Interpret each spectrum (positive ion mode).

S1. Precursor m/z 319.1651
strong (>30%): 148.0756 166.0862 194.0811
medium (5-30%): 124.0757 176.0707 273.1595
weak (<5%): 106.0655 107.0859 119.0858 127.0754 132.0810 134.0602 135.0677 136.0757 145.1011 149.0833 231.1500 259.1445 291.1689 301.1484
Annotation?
Likely formula C17H22N2O4 ([M+H]+, ion C17H23N2O4+). tR 305 s.
Assigned peaks: 124.0757 C7H10NO+ | 134.0602 C8H8NO+ | 148.0756 C9H10NO+ | 166.0862 C9H12NO2+ | 176.0707 C10H10NO2+ | 194.0811 C10H12NO3+ | 259.1445 C15H19N2O2+ | 273.1595 C16H21N2O2+

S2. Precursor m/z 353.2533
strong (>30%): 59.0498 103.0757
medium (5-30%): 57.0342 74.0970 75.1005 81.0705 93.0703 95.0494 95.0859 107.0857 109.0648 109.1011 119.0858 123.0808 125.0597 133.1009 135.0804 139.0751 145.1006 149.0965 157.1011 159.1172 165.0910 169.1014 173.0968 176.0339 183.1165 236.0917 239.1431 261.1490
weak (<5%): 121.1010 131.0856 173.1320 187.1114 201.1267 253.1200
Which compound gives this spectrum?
Ion formula C17H37O7+; adduct and structure open. This ion alone may not settle the call. tR 306 s.
Assigned peaks: 57.0342 C3H5O+ | 59.0498 C3H7O+ | 81.0705 C6H9+ | 93.0703 C7H9+ | 95.0494 C6H7O+ | 95.0859 C7H11+ | 103.0757 C5H11O2+ | 107.0857 C8H11+ | 109.0648 C7H9O+ | 109.1011 C8H13+ | 119.0858 C9H11+ | 121.1010 C9H13+ | 123.0808 C8H11O+ | 125.0597 C7H9O2+ | 131.0856 C10H11+ | 133.1009 C10H13+ | 135.0804 C9H11O+ | 139.0751 C8H11O2+ | 145.1006 C11H13+ | 149.0965 C10H13O+ | 157.1011 C12H13+ | 159.1172 C12H15+ | 165.0910 C10H13O2+ | 169.1014 C13H13+ | 173.0968 C12H13O+ | 173.1320 C13H17+ | 183.1165 C14H15+ | 187.1114 C13H15O+

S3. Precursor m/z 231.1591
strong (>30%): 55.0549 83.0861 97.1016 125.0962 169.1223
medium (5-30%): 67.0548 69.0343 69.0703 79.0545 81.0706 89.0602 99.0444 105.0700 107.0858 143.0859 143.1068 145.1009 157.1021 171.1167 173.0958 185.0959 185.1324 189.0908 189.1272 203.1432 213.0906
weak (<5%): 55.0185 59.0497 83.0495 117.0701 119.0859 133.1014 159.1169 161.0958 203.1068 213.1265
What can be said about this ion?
Ion formula C12H23O4+; adduct and structure open. tR 306 s.
Assigned peaks: 55.0185 C3H3O+ | 55.0549 C4H7+ | 59.0497 C3H7O+ | 67.0548 C5H7+ | 69.0343 C4H5O+ | 69.0703 C5H9+ | 79.0545 C6H7+ | 81.0706 C6H9+ | 83.0861 C6H11+ | 89.0602 C4H9O2+ | 97.1016 C7H13+ | 99.0444 C5H7O2+ | 105.0700 C8H9+ | 107.0858 C8H11+ | 125.0962 C8H13O+ | 143.0859 C11H11+ | 143.1068 C8H15O2+ | 145.1009 C11H13+ | 169.1223 C10H17O2+

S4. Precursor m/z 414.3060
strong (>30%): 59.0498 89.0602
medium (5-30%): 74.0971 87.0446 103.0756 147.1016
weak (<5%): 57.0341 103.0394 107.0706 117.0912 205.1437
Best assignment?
Likely formula C19H40O8 ([M+NH4]+, ion C19H44NO8+). Likely class: Organooxygen compounds. tR 307 s.
Assigned peaks: 59.0498 C3H7O+ | 87.0446 C4H7O2+ | 89.0602 C4H9O2+ | 103.0756 C5H11O2+ | 117.0912 C6H13O2+ | 147.1016 C7H15O3+
Ranked candidates for C19H40O8 [M+NH4]+: CC(CO)OCC(C)OCC(C)OCC(C)OCC(C)OCCOCCO (in silico), p=8% | CC(O)COC(C)COC(C)COC(C)COC(C)COCCOCCO (in silico), p=3% | something else, p=89%

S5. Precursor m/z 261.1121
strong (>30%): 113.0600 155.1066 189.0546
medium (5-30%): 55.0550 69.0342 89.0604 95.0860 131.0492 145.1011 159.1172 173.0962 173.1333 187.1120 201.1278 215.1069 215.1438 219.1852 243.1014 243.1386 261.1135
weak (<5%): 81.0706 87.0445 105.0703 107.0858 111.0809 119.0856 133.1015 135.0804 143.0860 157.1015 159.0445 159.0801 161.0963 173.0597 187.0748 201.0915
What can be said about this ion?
Ion formula C15H17O4+; adduct and structure open. Likely class: Coumarins and derivatives. tR 307 s.
Assigned peaks: 55.0550 C4H7+ | 69.0342 C4H5O+ | 81.0706 C6H9+ | 87.0445 C4H7O2+ | 95.0860 C7H11+ | 105.0703 C8H9+ | 113.0600 C6H9O2+ | 119.0856 C9H11+ | 131.0492 C9H7O+ | 133.1015 C10H13+ | 135.0804 C9H11O+ | 143.0860 C11H11+ | 145.1011 C11H13+ | 157.1015 C12H13+ | 159.0445 C10H7O2+ | 159.1172 C12H15+ | 161.0963 C11H13O+ | 173.0962 C12H13O+ | 173.1333 C13H17+ | 187.0748 C12H11O2+ | 187.1120 C13H15O+ | 189.0546 C11H9O3+ | 201.0915 C13H13O2+ | 215.1069 C14H15O2+ | 243.1014 C15H15O3+ | 261.1135 C15H17O4+ precursor

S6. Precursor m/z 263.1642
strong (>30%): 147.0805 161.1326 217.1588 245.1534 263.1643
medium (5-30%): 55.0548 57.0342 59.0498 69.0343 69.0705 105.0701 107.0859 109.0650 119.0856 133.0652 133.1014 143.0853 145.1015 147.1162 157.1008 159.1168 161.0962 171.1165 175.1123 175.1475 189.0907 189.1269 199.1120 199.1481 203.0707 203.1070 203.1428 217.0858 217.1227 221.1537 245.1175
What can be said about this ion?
Ion formula C16H23O3+; adduct and structure open. tR 308 s.
Assigned peaks: 55.0548 C4H7+ | 57.0342 C3H5O+ | 59.0498 C3H7O+ | 69.0343 C4H5O+ | 69.0705 C5H9+ | 105.0701 C8H9+ | 107.0859 C8H11+ | 109.0650 C7H9O+ | 119.0856 C9H11+ | 133.0652 C9H9O+ | 133.1014 C10H13+ | 143.0853 C11H11+ | 145.1015 C11H13+ | 147.0805 C10H11O+ | 147.1162 C11H15+ | 157.1008 C12H13+ | 159.1168 C12H15+ | 161.0962 C11H13O+ | 161.1326 C12H17+ | 171.1165 C13H15+ | 175.1123 C12H15O+ | 175.1475 C13H19+ | 189.0907 C12H13O2+ | 189.1269 C13H17O+ | 199.1120 C14H15O+ | 199.1481 C15H19+ | 203.1070 C13H15O2+ | 203.1428 C14H19O+ | 217.1227 C14H17O2+ | 217.1588 C15H21O+ | 221.1537 C14H21O2+ | 245.1534 C16H21O2+ | 263.1643 C16H23O3+ precursor

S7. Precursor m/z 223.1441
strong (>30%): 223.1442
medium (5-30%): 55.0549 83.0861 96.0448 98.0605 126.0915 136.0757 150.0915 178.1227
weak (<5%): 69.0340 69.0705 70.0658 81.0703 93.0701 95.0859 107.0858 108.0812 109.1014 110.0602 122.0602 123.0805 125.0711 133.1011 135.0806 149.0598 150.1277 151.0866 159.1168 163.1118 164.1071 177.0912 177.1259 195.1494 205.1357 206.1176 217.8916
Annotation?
Ion formula C12H19N2O2+; adduct and structure open. tR 311 s.
Assigned peaks: 55.0549 C4H7+ | 69.0705 C5H9+ | 70.0658 C4H8N+ | 83.0861 C6H11+ | 96.0448 C5H6NO+ | 98.0605 C5H8NO+ | 107.0858 C8H11+ | 108.0812 C7H10N+ | 109.1014 C8H13+ | 122.0602 C7H8NO+ | 125.0711 C6H9N2O+ | 126.0915 C7H12NO+ | 136.0757 C8H10NO+ | 150.0915 C9H12NO+ | 178.1227 C11H16NO+ | 206.1176 C12H16NO2+ | 223.1442 C12H19N2O2+ precursor

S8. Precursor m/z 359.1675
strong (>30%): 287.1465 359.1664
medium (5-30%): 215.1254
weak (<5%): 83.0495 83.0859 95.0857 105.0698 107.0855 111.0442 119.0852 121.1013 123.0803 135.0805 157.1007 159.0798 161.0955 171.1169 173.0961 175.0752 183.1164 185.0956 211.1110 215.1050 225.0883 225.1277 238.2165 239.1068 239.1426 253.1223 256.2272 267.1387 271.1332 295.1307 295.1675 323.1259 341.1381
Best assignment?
Likely formula C15H28O8 ([M+Na]+, ion C15H28NaO8+). tR 312 s.
Assigned peaks: 215.1254 C9H20NaO4+ | 287.1465 C12H24NaO6+ | 359.1664 C15H28NaO8+ precursor
Ranked candidates for C15H28O8 [M+Na]+: C=COCCOCCOCCOCCOCCOCCC(=O)O, p=18% | O=C(O)CCOCCOCCCCCOCCOCCC(=O)O (in silico), p=3% | something else, p=79%

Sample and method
Source given for the study: environmental samples
MS platform: Q Exactive HF
Preparation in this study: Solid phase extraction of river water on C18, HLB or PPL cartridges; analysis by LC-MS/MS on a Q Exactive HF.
Extract: PPL solid phase extraction
Material: river water dissolved organic matter
Title: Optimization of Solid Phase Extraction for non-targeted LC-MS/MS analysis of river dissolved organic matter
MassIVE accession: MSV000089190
